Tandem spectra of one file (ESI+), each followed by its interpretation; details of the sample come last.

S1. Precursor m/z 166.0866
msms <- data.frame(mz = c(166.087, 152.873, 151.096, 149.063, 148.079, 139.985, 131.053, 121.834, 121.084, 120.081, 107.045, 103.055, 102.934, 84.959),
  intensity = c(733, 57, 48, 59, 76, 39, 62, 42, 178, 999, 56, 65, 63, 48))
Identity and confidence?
Ion C9H12NO2+, likely [M+H]+ of C9H11NO2; structure open. Confidence 1.00. RT 0.8 min.
Peaks:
  103.055 = C8H7+ loss of CH5NO2
  120.081 = C8H10N+ loss of CH2O2
  166.087 = C9H12NO2+ (precursor)
Possible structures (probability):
  2,3,6,7-tetrahydro-1H-indole-2-carboxylic acid, O=C(O)C1CC2=C(CCC=C2)N1 as [M+H]+: 5%
  Cinnamic acid, O=C(O)C=Cc1ccccc1 as [M+NH4]+: 5%
  other: 90%

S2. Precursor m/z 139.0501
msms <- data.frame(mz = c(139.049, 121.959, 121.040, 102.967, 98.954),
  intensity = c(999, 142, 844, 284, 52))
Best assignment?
Ion C6H7N2O2+, likely [M+H]+ of C6H6N2O2; structure open. Confidence 0.92. RT 0.9 min.
Peaks:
  121.040 = C6H5N2O+ loss of H2O
  139.049 = C6H7N2O2+ (precursor)
Possible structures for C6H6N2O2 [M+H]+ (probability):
  Urocanic acid, O=C(O)C=Cc1cnc[nH]1: 37%
  Nicoxamat, O=C(NO)c1cccnc1: 13%
  2-aminonicotinic acid, Nc1ncccc1C(=O)O: 9%
  other: 41%

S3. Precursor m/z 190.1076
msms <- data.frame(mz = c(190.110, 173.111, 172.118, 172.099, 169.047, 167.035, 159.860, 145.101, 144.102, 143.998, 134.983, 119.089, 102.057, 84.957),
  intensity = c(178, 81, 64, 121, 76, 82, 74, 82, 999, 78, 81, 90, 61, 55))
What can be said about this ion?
Ion formula C8H16NO4+; adduct and structure open. Likely class: Carboxylic acids and derivatives. Confidence 0.97. RT 2.1 min.
Peaks:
  144.102 = C7H14NO2+ loss of CH2O2

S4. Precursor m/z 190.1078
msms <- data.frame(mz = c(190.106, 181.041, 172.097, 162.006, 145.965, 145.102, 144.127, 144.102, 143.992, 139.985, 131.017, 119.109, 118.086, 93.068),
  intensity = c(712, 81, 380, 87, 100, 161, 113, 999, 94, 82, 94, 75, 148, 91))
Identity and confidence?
Ion formula C8H16NO4+; adduct and structure open. Likely class: Carboxylic acids and derivatives. Confidence 0.99. RT 2.1 min.
Peaks:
  118.086 = C5H12NO2+ loss of C3H4O2
  144.102 = C7H14NO2+ loss of CH2O2
  172.097 = C8H14NO3+ loss of H2O
  190.106 = C8H16NO4+ (precursor)

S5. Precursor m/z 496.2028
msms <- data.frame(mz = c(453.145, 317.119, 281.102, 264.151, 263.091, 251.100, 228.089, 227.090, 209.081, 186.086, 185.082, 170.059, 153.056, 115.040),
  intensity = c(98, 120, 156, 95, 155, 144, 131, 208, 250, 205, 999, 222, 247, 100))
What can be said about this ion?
Ion formula C20H34NO13+; adduct and structure open. Confidence 0.99. RT 2.2 min.
Peaks:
  115.040 = C5H7O3+
  170.059 = C11H8NO+
  185.082 = C9H13O4+
  209.081 = C11H13O4+
  227.090 = C11H15O5+
  263.091 = C14H15O5+

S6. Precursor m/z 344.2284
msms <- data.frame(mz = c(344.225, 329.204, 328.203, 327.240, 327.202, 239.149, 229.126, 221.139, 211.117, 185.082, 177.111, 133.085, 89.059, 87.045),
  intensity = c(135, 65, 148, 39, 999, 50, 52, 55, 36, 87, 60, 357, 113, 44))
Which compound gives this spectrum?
Best structure, with high confidence: heptaethylene glycol, OCCOCCOCCOCCOCCOCCOCCO (C14H30O8, [M+NH4]+). Likely class: Organooxygen compounds. Confidence 0.93. RT 2.4 min.
Peaks:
  87.045 = C4H7O2+
  89.059 = C4H9O2+
  133.085 = C6H13O3+
  177.111 = C8H17O4+
  185.082 = C9H13O4+
  239.149 = C10H23O6+
  327.202 = C14H31O8+ loss of NH3
  344.225 = C14H34NO8+ (precursor)
Possible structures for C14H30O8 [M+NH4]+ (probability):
  heptaethylene glycol, OCCOCCOCCOCCOCCOCCOCCO: 93%
  other: 7%

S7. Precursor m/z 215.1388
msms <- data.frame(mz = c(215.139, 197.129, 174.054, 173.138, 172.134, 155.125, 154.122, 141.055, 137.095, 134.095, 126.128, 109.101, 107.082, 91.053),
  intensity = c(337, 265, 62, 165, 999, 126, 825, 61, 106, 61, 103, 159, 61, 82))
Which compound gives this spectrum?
Ion C10H19N2O3+, likely [M+H]+ of C10H18N2O3; structure open. Confidence 0.96. RT 2.6 min.
Peaks:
  91.053 = C7H7+
  107.082 = C3H11N2O2+
  109.101 = C8H13+
  126.128 = C8H16N+ loss of C2H3NO3
  134.095 = C9H12N+ loss of CH7NO3
  137.095 = C9H13O+ loss of CH6N2O2
  141.055 = C7H9O3+ loss of C3H10N2
  154.122 = C9H16NO+ loss of CH3NO2
  172.134 = C9H18NO2+ loss of HNCO
  197.129 = C10H17N2O2+ loss of H2O
  215.139 = C10H19N2O3+ (precursor)
Possible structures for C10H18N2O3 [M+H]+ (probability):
  Dethiobiotin, CC1NC(=O)NC1CCCCCC(=O)O: 38%
  2-[1-[(carbamoylamino)methyl]cyclohexyl]acetic acid, NC(=O)NCC1(CC(=O)O)CCCCC1: 16%
  other: 46%

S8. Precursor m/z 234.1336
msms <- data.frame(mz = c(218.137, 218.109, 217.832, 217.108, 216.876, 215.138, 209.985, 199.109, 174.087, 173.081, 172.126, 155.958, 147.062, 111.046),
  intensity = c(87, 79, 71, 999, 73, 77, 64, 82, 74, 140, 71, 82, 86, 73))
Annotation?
Ion formula C10H20NO5+; adduct and structure open. Confidence 0.98. RT 2.8 min.
Peaks:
  173.081 = C8H13O4+ loss of C2H7NO
  217.108 = C10H17O5+ loss of NH3

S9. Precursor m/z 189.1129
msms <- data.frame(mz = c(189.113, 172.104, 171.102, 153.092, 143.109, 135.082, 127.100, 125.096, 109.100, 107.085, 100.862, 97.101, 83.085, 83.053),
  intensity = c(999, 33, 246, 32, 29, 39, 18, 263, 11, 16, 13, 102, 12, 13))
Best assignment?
Formula C9H16O4, ion [M+H]+. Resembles Azelaic acid (O=C(O)CCCCCCCC(=O)O) but not peak for peak; possibly an isomer. (Fatty Acyls). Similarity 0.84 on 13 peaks. RT 3.2 min.
Peaks:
  83.085 = C6H11+
  97.101 = C7H13+ loss of C2H4O4
  107.085 = C8H11+ loss of CH6O4
  125.096 = C8H13O+ loss of CH2O2 + H2O
  135.082 = C9H11O+ loss of 3 H2O
  153.092 = C9H13O2+ loss of 2 H2O
  171.102 = C9H15O3+ loss of H2O
  189.113 = C9H17O4+ (precursor)

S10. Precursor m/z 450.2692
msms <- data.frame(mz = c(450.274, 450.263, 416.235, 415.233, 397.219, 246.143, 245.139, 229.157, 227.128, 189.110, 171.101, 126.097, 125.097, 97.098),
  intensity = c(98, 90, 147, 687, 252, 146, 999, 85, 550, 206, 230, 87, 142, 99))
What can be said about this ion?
Tentative composition C21H40NO9+. RT 4.4 min.
Peaks:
  125.097 = C8H13O+
  171.101 = C9H15O3+
  227.128 = C12H19O4+
  229.157 = C16H21O+
  245.139 = C12H21O5+
  397.219 = C21H33O7+ loss of 2 H2O + NH3
  415.233 = C21H35O8+ loss of H2O + NH3
  450.274 = C21H40NO9+ (precursor)

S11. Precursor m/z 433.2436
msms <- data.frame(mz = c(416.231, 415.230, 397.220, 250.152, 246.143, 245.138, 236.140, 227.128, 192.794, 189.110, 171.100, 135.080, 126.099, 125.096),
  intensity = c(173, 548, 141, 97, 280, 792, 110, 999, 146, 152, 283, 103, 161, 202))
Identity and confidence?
Tentative composition C21H37O9+. RT 4.4 min.
Peaks:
  125.096 = C8H13O+
  135.080 = C9H11O+
  171.100 = C9H15O3+
  227.128 = C12H19O4+
  245.138 = C12H21O5+
  397.220 = C21H33O7+ loss of 2 H2O
  415.230 = C21H35O8+ loss of H2O

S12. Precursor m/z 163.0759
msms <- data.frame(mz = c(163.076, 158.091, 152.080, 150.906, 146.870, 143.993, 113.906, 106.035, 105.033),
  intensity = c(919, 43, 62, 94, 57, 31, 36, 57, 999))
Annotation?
Ion C10H11O2+, likely [M+H]+ of C10H10O2; structure open. Confidence 0.93. RT 6.3 min.
Peaks:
  105.033 = C7H5O+ loss of C3H6O
  163.076 = C10H11O2+ (precursor)
Possible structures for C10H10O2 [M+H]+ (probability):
  Allyl benzoate, C=CCOC(=O)c1ccccc1: 35%
  Benzoylacetone, CC(=O)CC(=O)c1ccccc1: 10%
  1-(7-methoxycyclohepta-1,3,4,6-tetraen-1-yl)ethanone, COC1=CC=C=CC=C1C(C)=O: 6%
  other: 49%

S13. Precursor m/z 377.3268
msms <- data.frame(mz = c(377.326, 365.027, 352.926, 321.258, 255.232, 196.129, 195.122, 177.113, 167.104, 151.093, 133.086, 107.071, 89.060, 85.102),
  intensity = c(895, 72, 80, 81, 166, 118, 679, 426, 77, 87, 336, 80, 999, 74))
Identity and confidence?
Ion C21H45O5+, likely [M+H]+ of C21H44O5; structure open. Likely class: Organooxygen compounds. Confidence 0.94. RT 7.3 min.
Peaks:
  85.102 = C6H13+
  107.071 = C4H11O3+
  195.122 = C8H19O5+
  377.326 = C21H45O5+ (precursor)
Possible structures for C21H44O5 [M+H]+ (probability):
  2-[2-[2-(2-tridecoxyethoxy)ethoxy]ethoxy]ethanol, CCCCCCCCCCCCCOCCOCCOCCOCCO: 48%
  other: 52%

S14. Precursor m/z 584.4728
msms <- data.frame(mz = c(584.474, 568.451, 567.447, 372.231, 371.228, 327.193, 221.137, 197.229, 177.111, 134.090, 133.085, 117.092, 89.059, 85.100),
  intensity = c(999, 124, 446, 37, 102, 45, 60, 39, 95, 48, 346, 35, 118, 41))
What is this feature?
Ion C30H66NO9+, likely [M+NH4]+ of C30H62O9; structure open. Likely class: Organooxygen compounds. Confidence 0.91. RT 7.5 min.
Peaks:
  85.100 = C6H13+
  89.059 = C4H9O2+
  117.092 = C6H13O2+
  133.085 = C6H13O3+
  177.111 = C8H17O4+
  221.137 = C10H21O5+
  371.228 = C16H35O9+
  567.447 = C30H63O9+ loss of NH3
  584.474 = C30H66NO9+ (precursor)
Possible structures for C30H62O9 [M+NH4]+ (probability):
  CCCCCCCCCCCCCCOCCOCCOCCOCCOCCOCCOCCOCCO: 51%
  other: 49%

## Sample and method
Organism: Homo sapiens
MS platform: maXis
Run details: time: week 9; treatment: personal products resumed; method: C18 positive ESI, maXis Q-TOF; material: skin swab, Arm; clinical group: healthy
Study: BP-Microbiome Skin samples 12 volunteers
Repository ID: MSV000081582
